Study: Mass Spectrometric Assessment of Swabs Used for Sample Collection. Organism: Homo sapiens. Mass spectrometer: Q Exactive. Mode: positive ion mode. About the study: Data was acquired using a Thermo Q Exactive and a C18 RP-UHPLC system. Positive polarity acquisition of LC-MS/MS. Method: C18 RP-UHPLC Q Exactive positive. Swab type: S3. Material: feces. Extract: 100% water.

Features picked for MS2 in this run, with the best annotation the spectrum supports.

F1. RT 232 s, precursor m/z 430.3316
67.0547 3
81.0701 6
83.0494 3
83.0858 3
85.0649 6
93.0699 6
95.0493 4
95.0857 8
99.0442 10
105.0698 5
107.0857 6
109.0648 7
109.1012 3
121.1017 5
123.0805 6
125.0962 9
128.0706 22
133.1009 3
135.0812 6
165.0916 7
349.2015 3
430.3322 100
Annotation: Tentative composition C27H44NO3+. Estimated probability 0.83.
Peaks:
  67.0547: C5H7+
  81.0701: C6H9+
  83.0494: C5H7O+
  83.0858: C6H11+
  85.0649: C5H9O+
  93.0699: C7H9+
  95.0493: C6H7O+
  95.0857: C7H11+
  99.0442: C5H7O2+
  105.0698: C8H9+
  107.0857: C8H11+
  109.0648: C7H9O+
  109.1012: C8H13+
  121.1017: C9H13+
  123.0805: C8H11O+
  125.0962: C8H13O+
  128.0706: C6H10NO2+
  133.1009: C10H13+
  135.0812: C9H11O+
  165.0916: C10H13O2+
  430.3322: C27H44NO3+ (precursor)

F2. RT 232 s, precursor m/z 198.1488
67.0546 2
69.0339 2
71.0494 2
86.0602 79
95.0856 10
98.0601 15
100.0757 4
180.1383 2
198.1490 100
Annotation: Composition C11H20NO2+; not identified further. Class: Pyrrolidines. Estimated probability 1.00.
Peaks:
  86.0602: C4H8NO+
  95.0856: C7H11+
  98.0601: C5H8NO+
  100.0757: C5H10NO+ (C6H10O lost)
  198.1490: C11H20NO2+ (precursor)

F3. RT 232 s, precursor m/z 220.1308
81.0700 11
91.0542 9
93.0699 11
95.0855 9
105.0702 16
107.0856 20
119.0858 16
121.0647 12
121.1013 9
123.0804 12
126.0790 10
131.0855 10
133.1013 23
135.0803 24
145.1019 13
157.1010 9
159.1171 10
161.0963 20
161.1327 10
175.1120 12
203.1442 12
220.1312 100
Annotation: Composition C11H19NNaO2+; not identified further. This ion alone may not settle the call. Estimated probability 0.93.
Peaks:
  81.0700: C6H9+
  91.0542: C7H7+
  93.0699: C7H9+
  95.0855: C7H11+
  105.0702: C8H9+
  107.0856: C8H11+
  119.0858: C9H11+
  121.0647: C8H9O+ (C3H10NNaO lost)
  121.1013: C9H13+ (C2H6NNaO2 lost)
  123.0804: C8H11O+ (C3H8NNaO lost)
  131.0855: C10H11+ (CH8NNaO2 lost)
  133.1013: C10H13+ (CH6NNaO2 lost)
  135.0803: C9H11O+ (C2H8NNaO lost)
  145.1019: C11H13+ (H6NNaO2 lost)
  161.0963: C11H13O+ (H6NNaO lost)
  220.1312: C11H19NNaO2+ (precursor)

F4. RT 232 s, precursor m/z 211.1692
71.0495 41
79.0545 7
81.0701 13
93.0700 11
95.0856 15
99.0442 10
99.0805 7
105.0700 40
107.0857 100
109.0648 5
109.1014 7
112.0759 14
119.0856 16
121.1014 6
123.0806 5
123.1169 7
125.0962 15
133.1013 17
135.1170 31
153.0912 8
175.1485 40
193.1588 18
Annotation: C13H23O2+; most likely C13H22O2 as [M+H]+. No structure assigned. Estimated probability 0.91.
Peaks:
  71.0495: C4H7O+
  79.0545: C6H7+
  81.0701: C6H9+
  93.0700: C7H9+
  95.0856: C7H11+
  99.0442: C5H7O2+
  99.0805: C6H11O+
  105.0700: C8H9+
  107.0857: C8H11+
  109.0648: C7H9O+
  109.1014: C8H13+
  121.1014: C9H13+ (C4H10O2 lost)
  123.0806: C8H11O+ (C5H12O lost)
  123.1169: C9H15+ (C4H8O2 lost)
  125.0962: C8H13O+ (C5H10O lost)
  133.1013: C10H13+ (C3H10O2 lost)
  135.1170: C10H15+ (C3H8O2 lost)
  153.0912: C9H13O2+ (C4H10 lost)
  175.1485: C13H19+ (2 H2O lost)
  193.1588: C13H21O+ (H2O lost)
Ranked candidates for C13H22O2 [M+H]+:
  CC(=O)CCC=C(C)CCC(=O)C(C)C (in silico) (0.09)
  C=C1CCC(O)C(C)(C)C1CCC(C)=O (0.07)
  4-(4-hydroxy-2,6,6-trimethylcyclohexen-1-yl)butan-2-one, CC(=O)CCC1=C(C)CC(O)CC1(C)C (0.04)
  other (0.80)

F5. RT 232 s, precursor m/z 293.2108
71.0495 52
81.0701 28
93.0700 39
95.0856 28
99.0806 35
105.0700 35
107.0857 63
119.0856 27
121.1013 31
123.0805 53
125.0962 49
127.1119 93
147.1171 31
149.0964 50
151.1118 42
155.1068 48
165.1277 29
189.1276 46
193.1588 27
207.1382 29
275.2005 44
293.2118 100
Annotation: Composition C18H29O3+; not identified further. Estimated probability 1.00.
Peaks:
  71.0495: C4H7O+
  81.0701: C6H9+
  93.0700: C7H9+
  95.0856: C7H11+
  99.0806: C6H11O+
  105.0700: C8H9+
  107.0857: C8H11+
  119.0856: C9H11+
  121.1013: C9H13+
  123.0805: C8H11O+
  125.0962: C8H13O+
  127.1119: C8H15O+
  147.1171: C11H15+
  149.0964: C10H13O+
  151.1118: C10H15O+
  155.1068: C9H15O2+
  165.1277: C11H17O+
  189.1276: C13H17O+
  193.1588: C13H21O+
  207.1382: C13H19O2+ (C5H10O lost)
  275.2005: C18H27O2+ (H2O lost)
  293.2118: C18H29O3+ (precursor)

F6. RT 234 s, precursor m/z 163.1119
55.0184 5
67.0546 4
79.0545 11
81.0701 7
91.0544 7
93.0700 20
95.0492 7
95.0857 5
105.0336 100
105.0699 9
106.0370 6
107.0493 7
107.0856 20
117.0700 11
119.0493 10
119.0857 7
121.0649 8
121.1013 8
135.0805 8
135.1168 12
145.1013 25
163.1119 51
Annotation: Composition C11H15O+; not identified further. Estimated probability 1.00.
Peaks:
  55.0184: C3H3O+
  67.0546: C5H7+ (C6H8O lost)
  79.0545: C6H7+ (C5H8O lost)
  81.0701: C6H9+ (C5H6O lost)
  91.0544: C7H7+ (C4H8O lost)
  93.0700: C7H9+ (C4H6O lost)
  95.0492: C6H7O+ (C5H8 lost)
  95.0857: C7H11+ (C4H4O lost)
  105.0336: C7H5O+ (C4H10 lost)
  105.0699: C8H9+ (C3H6O lost)
  107.0493: C7H7O+ (C4H8 lost)
  107.0856: C8H11+ (C3H4O lost)
  117.0700: C9H9+ (C2H6O lost)
  119.0493: C8H7O+ (C3H8 lost)
  119.0857: C9H11+ (C2H4O lost)
  121.0649: C8H9O+ (C3H6 lost)
  121.1013: C9H13+ (C2H2O lost)
  135.0805: C9H11O+ (C2H4 lost)
  135.1168: C10H15+ (CO lost)
  145.1013: C11H13+ (H2O lost)
  163.1119: C11H15O+ (precursor)

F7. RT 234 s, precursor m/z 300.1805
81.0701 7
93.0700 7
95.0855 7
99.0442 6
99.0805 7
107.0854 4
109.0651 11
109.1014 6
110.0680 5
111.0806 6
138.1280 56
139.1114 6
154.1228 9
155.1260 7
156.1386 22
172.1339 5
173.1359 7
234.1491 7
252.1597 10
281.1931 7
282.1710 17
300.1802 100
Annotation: Composition C15H26NO5+; not identified further. Estimated probability 0.99.
Peaks:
  81.0701: C6H9+
  93.0700: C7H9+
  95.0855: C7H11+
  99.0442: C5H7O2+
  99.0805: C6H11O+
  107.0854: C8H11+
  109.0651: C7H9O+
  109.1014: C8H13+
  111.0806: C7H11O+
  138.1280: C9H16N+
  139.1114: C9H15O+
  154.1228: C9H16NO+
  156.1386: C9H18NO+
  172.1339: C9H18NO2+
  234.1491: C14H20NO2+ (CH6O3 lost)
  252.1597: C14H22NO3+ (CH4O2 lost)
  282.1710: C15H24NO4+ (H2O lost)
  300.1802: C15H26NO5+ (precursor)

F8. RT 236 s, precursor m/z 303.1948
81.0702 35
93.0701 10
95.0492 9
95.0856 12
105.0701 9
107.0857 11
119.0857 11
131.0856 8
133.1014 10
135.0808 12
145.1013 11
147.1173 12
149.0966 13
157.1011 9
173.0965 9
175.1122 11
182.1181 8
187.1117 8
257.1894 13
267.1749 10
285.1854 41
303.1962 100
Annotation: Composition C19H27O3+; not identified further. Estimated probability 1.00.
Peaks:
  81.0702: C6H9+
  93.0701: C7H9+
  95.0492: C6H7O+
  95.0856: C7H11+
  105.0701: C8H9+
  107.0857: C8H11+
  119.0857: C9H11+
  131.0856: C10H11+
  133.1014: C10H13+
  135.0808: C9H11O+
  145.1013: C11H13+
  147.1173: C11H15+
  149.0966: C10H13O+
  157.1011: C12H13+
  173.0965: C12H13O+
  175.1122: C12H15O+
  187.1117: C13H15O+
  257.1894: C18H25O+ (CH2O2 lost)
  267.1749: C19H23O+ (2 H2O lost)
  285.1854: C19H25O2+ (H2O lost)
  303.1962: C19H27O3+ (precursor)

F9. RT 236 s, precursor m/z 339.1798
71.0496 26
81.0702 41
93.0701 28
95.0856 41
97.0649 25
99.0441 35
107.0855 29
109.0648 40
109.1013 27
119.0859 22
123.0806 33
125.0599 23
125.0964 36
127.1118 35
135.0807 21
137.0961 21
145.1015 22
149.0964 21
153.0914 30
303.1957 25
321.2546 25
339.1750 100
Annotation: Unknown.

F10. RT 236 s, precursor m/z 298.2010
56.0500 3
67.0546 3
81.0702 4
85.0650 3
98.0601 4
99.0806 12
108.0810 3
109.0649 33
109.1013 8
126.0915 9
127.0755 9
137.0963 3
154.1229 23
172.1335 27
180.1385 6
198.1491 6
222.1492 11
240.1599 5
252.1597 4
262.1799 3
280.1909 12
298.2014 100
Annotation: Composition C16H28NO4+; not identified further. Estimated probability 1.00.
Peaks:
  56.0500: C3H6N+
  67.0546: C5H7+
  81.0702: C6H9+
  85.0650: C5H9O+
  98.0601: C5H8NO+
  99.0806: C6H11O+
  108.0810: C7H10N+
  109.0649: C7H9O+
  109.1013: C8H13+
  126.0915: C7H12NO+
  127.0755: C7H11O2+
  137.0963: C9H13O+
  154.1229: C9H16NO+
  172.1335: C9H18NO2+
  180.1385: C11H18NO+
  198.1491: C11H20NO2+
  222.1492: C13H20NO2+ (C3H8O2 lost)
  240.1599: C13H22NO3+ (C3H6O lost)
  252.1597: C14H22NO3+ (C2H6O lost)
  262.1799: C16H24NO2+ (2 H2O lost)
  280.1909: C16H26NO3+ (H2O lost)
  298.2014: C16H28NO4+ (precursor)

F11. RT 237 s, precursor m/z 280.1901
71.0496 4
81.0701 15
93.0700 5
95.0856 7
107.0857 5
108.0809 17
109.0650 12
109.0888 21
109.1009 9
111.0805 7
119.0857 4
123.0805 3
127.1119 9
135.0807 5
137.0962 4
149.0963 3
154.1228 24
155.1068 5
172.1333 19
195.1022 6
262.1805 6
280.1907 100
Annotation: Composition C16H26NO3+; not identified further. Estimated probability 0.99.
Peaks:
  71.0496: C4H7O+
  81.0701: C6H9+
  93.0700: C7H9+
  95.0856: C7H11+
  107.0857: C8H11+
  108.0809: C7H10N+
  109.0650: C7H9O+
  109.1009: C8H13+
  111.0805: C7H11O+
  119.0857: C9H11+
  123.0805: C8H11O+
  127.1119: C8H15O+
  135.0807: C9H11O+
  137.0962: C9H13O+
  149.0963: C10H13O+
  154.1228: C9H16NO+
  155.1068: C9H15O2+
  172.1333: C9H18NO2+
  195.1022: C11H15O3+ (C5H11N lost)
  262.1805: C16H24NO2+ (H2O lost)
  280.1907: C16H26NO3+ (precursor)

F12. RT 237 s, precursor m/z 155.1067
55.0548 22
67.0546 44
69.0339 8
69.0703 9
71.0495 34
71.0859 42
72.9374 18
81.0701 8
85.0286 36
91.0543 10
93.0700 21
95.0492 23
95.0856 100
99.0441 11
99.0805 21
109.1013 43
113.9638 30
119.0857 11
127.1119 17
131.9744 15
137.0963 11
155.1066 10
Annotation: Composition C9H15O2+; not identified further. Estimated probability 1.00.
Peaks:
  55.0548: C4H7+
  67.0546: C5H7+ (C4H8O2 lost)
  69.0339: C4H5O+ (C5H10O lost)
  69.0703: C5H9+ (C4H6O2 lost)
  71.0495: C4H7O+ (C5H8O lost)
  71.0859: C5H11+ (C4H4O2 lost)
  81.0701: C6H9+ (C3H6O2 lost)
  85.0286: C4H5O2+ (C5H10 lost)
  91.0543: C7H7+ (C2H8O2 lost)
  93.0700: C7H9+ (C2H6O2 lost)
  95.0492: C6H7O+ (C3H8O lost)
  95.0856: C7H11+ (C2H4O2 lost)
  99.0441: C5H7O2+ (C4H8 lost)
  99.0805: C6H11O+ (C3H4O lost)
  109.1013: C8H13+ (CH2O2 lost)
  119.0857: C9H11+ (2 H2O lost)
  127.1119: C8H15O+ (CO lost)
  137.0963: C9H13O+ (H2O lost)
  155.1066: C9H15O2+ (precursor)

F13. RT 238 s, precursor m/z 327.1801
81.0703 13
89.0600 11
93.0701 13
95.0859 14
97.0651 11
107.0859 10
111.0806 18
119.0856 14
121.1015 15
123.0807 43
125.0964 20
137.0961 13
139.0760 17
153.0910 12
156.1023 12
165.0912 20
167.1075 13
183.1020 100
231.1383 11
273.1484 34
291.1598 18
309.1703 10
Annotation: Composition C17H27O6+; not identified further. Estimated probability 0.94.
Peaks:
  81.0703: C6H9+
  89.0600: C4H9O2+
  93.0701: C7H9+
  95.0859: C7H11+
  97.0651: C6H9O+
  107.0859: C8H11+
  111.0806: C7H11O+
  119.0856: C9H11+
  121.1015: C9H13+
  123.0807: C8H11O+
  125.0964: C8H13O+
  137.0961: C9H13O+
  139.0760: C8H11O2+
  153.0910: C9H13O2+
  165.0912: C10H13O2+
  167.1075: C10H15O2+
  183.1020: C10H15O3+
  231.1383: C15H19O2+ (C2H8O4 lost)
  273.1484: C17H21O3+ (3 H2O lost)
  291.1598: C17H23O4+ (2 H2O lost)
  309.1703: C17H25O5+ (H2O lost)

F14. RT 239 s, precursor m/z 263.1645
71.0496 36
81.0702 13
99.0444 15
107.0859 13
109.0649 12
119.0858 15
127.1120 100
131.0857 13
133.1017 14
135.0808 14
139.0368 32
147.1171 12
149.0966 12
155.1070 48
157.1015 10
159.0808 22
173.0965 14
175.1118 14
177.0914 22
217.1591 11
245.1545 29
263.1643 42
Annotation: Composition C16H23O3+; not identified further. Estimated probability 1.00.
Peaks:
  71.0496: C4H7O+
  81.0702: C6H9+
  99.0444: C5H7O2+
  107.0859: C8H11+
  109.0649: C7H9O+
  119.0858: C9H11+
  127.1120: C8H15O+
  131.0857: C10H11+
  133.1017: C10H13+
  135.0808: C9H11O+
  147.1171: C11H15+
  149.0966: C10H13O+
  155.1070: C9H15O2+
  157.1015: C12H13+
  159.0808: C11H11O+
  173.0965: C12H13O+ (C4H10O2 lost)
  175.1118: C12H15O+ (C4H8O2 lost)
  177.0914: C11H13O2+ (C5H10O lost)
  217.1591: C15H21O+ (CH2O2 lost)
  245.1545: C16H21O2+ (H2O lost)
  263.1643: C16H23O3+ (precursor)

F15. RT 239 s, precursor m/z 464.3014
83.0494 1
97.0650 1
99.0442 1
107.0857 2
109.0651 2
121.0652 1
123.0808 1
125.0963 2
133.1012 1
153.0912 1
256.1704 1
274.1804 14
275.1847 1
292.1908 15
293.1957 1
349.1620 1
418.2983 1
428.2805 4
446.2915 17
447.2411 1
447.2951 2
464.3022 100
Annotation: Composition C26H42NO6+; not identified further. Estimated probability 0.93.
Peaks:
  83.0494: C5H7O+
  97.0650: C6H9O+
  99.0442: C5H7O2+
  107.0857: C8H11+
  109.0651: C7H9O+
  123.0808: C8H11O+
  125.0963: C8H13O+
  153.0912: C9H13O2+
  256.1704: C17H22NO+
  274.1804: C17H24NO2+
  292.1908: C17H26NO3+
  428.2805: C26H38NO4+ (2 H2O lost)
  446.2915: C26H40NO5+ (H2O lost)
  464.3022: C26H42NO6+ (precursor)

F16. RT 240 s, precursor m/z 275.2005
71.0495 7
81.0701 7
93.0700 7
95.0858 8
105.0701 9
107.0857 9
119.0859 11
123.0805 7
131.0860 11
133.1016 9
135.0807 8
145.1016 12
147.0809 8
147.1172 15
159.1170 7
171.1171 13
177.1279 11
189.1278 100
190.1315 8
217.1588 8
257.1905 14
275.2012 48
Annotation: Composition C18H27O2+; not identified further. Estimated probability 1.00.
Peaks:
  71.0495: C4H7O+
  81.0701: C6H9+
  93.0700: C7H9+
  95.0858: C7H11+
  105.0701: C8H9+
  107.0857: C8H11+
  119.0859: C9H11+
  123.0805: C8H11O+
  131.0860: C10H11+
  133.1016: C10H13+
  135.0807: C9H11O+
  145.1016: C11H13+
  147.0809: C10H11O+
  147.1172: C11H15+
  159.1170: C12H15+
  171.1171: C13H15+
  177.1279: C12H17O+ (C6H10O lost)
  189.1278: C13H17O+ (C5H10O lost)
  217.1588: C15H21O+ (C3H6O lost)
  257.1905: C18H25O+ (H2O lost)
  275.2012: C18H27O2+ (precursor)

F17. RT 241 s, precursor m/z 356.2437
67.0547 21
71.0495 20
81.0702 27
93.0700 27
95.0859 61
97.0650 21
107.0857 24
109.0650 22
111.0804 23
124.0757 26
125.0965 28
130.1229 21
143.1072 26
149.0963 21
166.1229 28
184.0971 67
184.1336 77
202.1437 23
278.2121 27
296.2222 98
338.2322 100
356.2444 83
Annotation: Tentative composition C19H34NO5+. Estimated probability 0.81.
Peaks:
  67.0547: C5H7+
  71.0495: C4H7O+
  81.0702: C6H9+
  93.0700: C7H9+
  95.0859: C7H11+
  97.0650: C6H9O+
  107.0857: C8H11+
  109.0650: C7H9O+
  111.0804: C7H11O+
  124.0757: C7H10NO+
  125.0965: C8H13O+
  130.1229: C7H16NO+
  143.1072: C8H15O2+
  149.0963: C10H13O+
  166.1229: C10H16NO+
  184.0971: C9H14NO3+
  184.1336: C10H18NO2+
  202.1437: C10H20NO3+
  278.2121: C17H28NO2+ (C2H6O3 lost)
  296.2222: C17H30NO3+ (C2H4O2 lost)
  338.2322: C19H32NO4+ (H2O lost)
  356.2444: C19H34NO5+ (precursor)

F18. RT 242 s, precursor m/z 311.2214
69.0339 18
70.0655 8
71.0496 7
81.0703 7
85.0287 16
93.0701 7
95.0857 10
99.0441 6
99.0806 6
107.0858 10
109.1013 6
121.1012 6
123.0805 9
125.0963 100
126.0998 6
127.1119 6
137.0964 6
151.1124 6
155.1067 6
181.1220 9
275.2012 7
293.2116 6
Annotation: Composition C18H31O4+; not identified further. Estimated probability 1.00.
Peaks:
  69.0339: C4H5O+
  71.0496: C4H7O+
  81.0703: C6H9+
  85.0287: C4H5O2+
  93.0701: C7H9+
  95.0857: C7H11+
  99.0441: C5H7O2+
  99.0806: C6H11O+
  107.0858: C8H11+
  109.1013: C8H13+
  121.1012: C9H13+
  123.0805: C8H11O+
  125.0963: C8H13O+
  127.1119: C8H15O+
  137.0964: C9H13O+
  151.1124: C10H15O+
  155.1067: C9H15O2+
  181.1220: C11H17O2+
  275.2012: C18H27O2+ (2 H2O lost)
  293.2116: C18H29O3+ (H2O lost)

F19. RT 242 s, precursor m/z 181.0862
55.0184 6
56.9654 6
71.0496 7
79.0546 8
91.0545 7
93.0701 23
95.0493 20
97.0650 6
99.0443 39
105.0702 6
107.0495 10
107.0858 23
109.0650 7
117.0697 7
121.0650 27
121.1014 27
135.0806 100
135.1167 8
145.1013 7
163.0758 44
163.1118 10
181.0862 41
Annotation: Composition C10H13O3+; not identified further. Estimated probability 1.00.
Peaks:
  55.0184: C3H3O+
  71.0496: C4H7O+
  79.0546: C6H7+
  91.0545: C7H7+ (C3H6O3 lost)
  93.0701: C7H9+ (C3H4O3 lost)
  95.0493: C6H7O+ (C4H6O2 lost)
  97.0650: C6H9O+ (C4H4O2 lost)
  99.0443: C5H7O2+ (C5H6O lost)
  105.0702: C8H9+ (C2H4O3 lost)
  107.0495: C7H7O+ (C3H6O2 lost)
  107.0858: C8H11+ (C2H2O3 lost)
  109.0650: C7H9O+ (C3H4O2 lost)
  117.0697: C9H9+ (CH2O2 + H2O lost)
  121.0650: C8H9O+ (C2H4O2 lost)
  135.0806: C9H11O+ (CH2O2 lost)
  163.0758: C10H11O2+ (H2O lost)
  181.0862: C10H13O3+ (precursor)

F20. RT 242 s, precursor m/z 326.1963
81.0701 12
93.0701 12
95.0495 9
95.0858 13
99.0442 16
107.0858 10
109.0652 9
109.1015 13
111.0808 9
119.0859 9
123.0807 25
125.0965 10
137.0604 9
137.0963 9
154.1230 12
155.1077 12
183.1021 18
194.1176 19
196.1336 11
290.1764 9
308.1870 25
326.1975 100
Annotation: Tentative composition C17H28NO5+. Estimated probability 0.87.
Peaks:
  81.0701: C6H9+
  93.0701: C7H9+
  95.0495: C6H7O+
  95.0858: C7H11+
  99.0442: C5H7O2+
  107.0858: C8H11+
  109.0652: C7H9O+
  109.1015: C8H13+
  111.0808: C7H11O+
  119.0859: C9H11+
  123.0807: C8H11O+
  125.0965: C8H13O+
  137.0604: C8H9O2+
  137.0963: C9H13O+
  154.1230: C9H16NO+
  155.1077: C9H15O2+
  183.1021: C10H15O3+
  194.1176: C11H16NO2+
  196.1336: C11H18NO2+
  290.1764: C17H24NO3+ (2 H2O lost)
  308.1870: C17H26NO4+ (H2O lost)
  326.1975: C17H28NO5+ (precursor)

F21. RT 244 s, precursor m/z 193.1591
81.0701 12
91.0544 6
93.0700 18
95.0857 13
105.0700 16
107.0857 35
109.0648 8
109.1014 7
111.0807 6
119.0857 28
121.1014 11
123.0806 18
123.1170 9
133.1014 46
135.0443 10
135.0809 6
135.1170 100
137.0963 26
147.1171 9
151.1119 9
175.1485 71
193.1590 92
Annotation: Composition C13H21O+; not identified further. Estimated probability 1.00.
Peaks:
  81.0701: C6H9+
  91.0544: C7H7+
  93.0700: C7H9+
  95.0857: C7H11+ (C6H10O lost)
  105.0700: C8H9+ (C5H12O lost)
  107.0857: C8H11+ (C5H10O lost)
  109.0648: C7H9O+ (C6H12 lost)
  109.1014: C8H13+ (C5H8O lost)
  111.0807: C7H11O+ (C6H10 lost)
  119.0857: C9H11+ (C4H10O lost)
  121.1014: C9H13+ (C4H8O lost)
  123.0806: C8H11O+ (C5H10 lost)
  123.1170: C9H15+ (C4H6O lost)
  133.1014: C10H13+ (C3H8O lost)
  135.0809: C9H11O+ (C4H10 lost)
  135.1170: C10H15+ (C3H6O lost)
  137.0963: C9H13O+ (C4H8 lost)
  147.1171: C11H15+ (C2H6O lost)
  151.1119: C10H15O+ (C3H6 lost)
  175.1485: C13H19+ (H2O lost)
  193.1590: C13H21O+ (precursor)

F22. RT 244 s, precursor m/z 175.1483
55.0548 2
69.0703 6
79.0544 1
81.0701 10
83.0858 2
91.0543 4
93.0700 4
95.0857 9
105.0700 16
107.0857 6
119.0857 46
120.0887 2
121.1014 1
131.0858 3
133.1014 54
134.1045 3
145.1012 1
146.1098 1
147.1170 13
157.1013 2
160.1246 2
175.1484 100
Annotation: Composition C13H19+; not identified further. Estimated probability 1.00.
Peaks:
  69.0703: C5H9+
  81.0701: C6H9+ (C7H10 lost)
  91.0543: C7H7+ (C6H12 lost)
  93.0700: C7H9+ (C6H10 lost)
  95.0857: C7H11+ (C6H8 lost)
  105.0700: C8H9+ (C5H10 lost)
  107.0857: C8H11+ (C5H8 lost)
  119.0857: C9H11+ (C4H8 lost)
  131.0858: C10H11+ (C3H8 lost)
  133.1014: C10H13+ (C3H6 lost)
  147.1170: C11H15+ (C2H4 lost)
  175.1484: C13H19+ (precursor)
Ranked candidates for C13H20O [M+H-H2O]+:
  2,5,5-trimethyl-1,3,6,7-tetrahydronaphthalen-2-ol, CC1(O)CC=C2C(=CCCC2(C)C)C1 (0.12)
  CC1=CC2=CC(O)CC(C)(C)C2CC1 (in silico) (0.03)
  other (0.85)

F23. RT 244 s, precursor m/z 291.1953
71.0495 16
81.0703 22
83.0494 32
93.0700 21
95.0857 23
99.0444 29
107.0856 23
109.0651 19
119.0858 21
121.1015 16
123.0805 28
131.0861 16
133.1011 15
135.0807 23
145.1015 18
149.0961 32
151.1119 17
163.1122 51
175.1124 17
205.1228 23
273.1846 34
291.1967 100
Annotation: Composition C18H27O3+; not identified further. Estimated probability 1.00.
Peaks:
  71.0495: C4H7O+
  81.0703: C6H9+
  83.0494: C5H7O+
  93.0700: C7H9+
  95.0857: C7H11+
  99.0444: C5H7O2+
  107.0856: C8H11+
  109.0651: C7H9O+
  119.0858: C9H11+
  121.1015: C9H13+
  123.0805: C8H11O+
  131.0861: C10H11+
  133.1011: C10H13+
  135.0807: C9H11O+
  145.1015: C11H13+
  149.0961: C10H13O+
  151.1119: C10H15O+
  163.1122: C11H15O+
  175.1124: C12H15O+
  205.1228: C13H17O2+ (C5H10O lost)
  273.1846: C18H25O2+ (H2O lost)
  291.1967: C18H27O3+ (precursor)

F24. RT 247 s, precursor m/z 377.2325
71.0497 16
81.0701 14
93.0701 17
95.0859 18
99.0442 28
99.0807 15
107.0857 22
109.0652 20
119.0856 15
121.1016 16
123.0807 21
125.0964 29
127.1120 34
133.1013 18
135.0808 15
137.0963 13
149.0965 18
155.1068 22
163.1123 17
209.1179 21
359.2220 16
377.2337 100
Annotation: Tentative composition C22H33O5+. Estimated probability 0.84.
Peaks:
  71.0497: C4H7O+
  81.0701: C6H9+
  93.0701: C7H9+
  95.0859: C7H11+
  99.0442: C5H7O2+
  99.0807: C6H11O+
  107.0857: C8H11+
  109.0652: C7H9O+
  119.0856: C9H11+
  121.1016: C9H13+
  123.0807: C8H11O+
  125.0964: C8H13O+
  127.1120: C8H15O+
  133.1013: C10H13+
  135.0808: C9H11O+
  137.0963: C9H13O+
  149.0965: C10H13O+
  155.1068: C9H15O2+
  163.1123: C11H15O+
  209.1179: C12H17O3+
  359.2220: C22H31O4+ (H2O lost)
  377.2337: C22H33O5+ (precursor)

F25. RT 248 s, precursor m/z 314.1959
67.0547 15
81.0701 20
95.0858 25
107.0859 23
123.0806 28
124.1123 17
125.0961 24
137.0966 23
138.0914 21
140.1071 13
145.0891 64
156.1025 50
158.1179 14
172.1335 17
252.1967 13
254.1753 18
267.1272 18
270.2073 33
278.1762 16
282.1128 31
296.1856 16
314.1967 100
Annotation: Tentative composition C16H28NO5+. Estimated probability 0.85.
Peaks:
  67.0547: C5H7+
  81.0701: C6H9+
  95.0858: C7H11+
  107.0859: C8H11+
  123.0806: C8H11O+
  124.1123: C8H14N+
  125.0961: C8H13O+
  137.0966: C9H13O+
  138.0914: C8H12NO+
  140.1071: C8H14NO+
  145.0891: C10H11N+•
  156.1025: C8H14NO2+
  158.1179: C8H16NO2+
  172.1335: C9H18NO2+
  252.1967: C15H26NO2+ (CH2O3 lost)
  254.1753: C14H24NO3+ (C2H4O2 lost)
  270.2073: C15H28NO3+ (CO2 lost)
  278.1762: C16H24NO3+ (2 H2O lost)
  296.1856: C16H26NO4+ (H2O lost)
  314.1967: C16H28NO5+ (precursor)
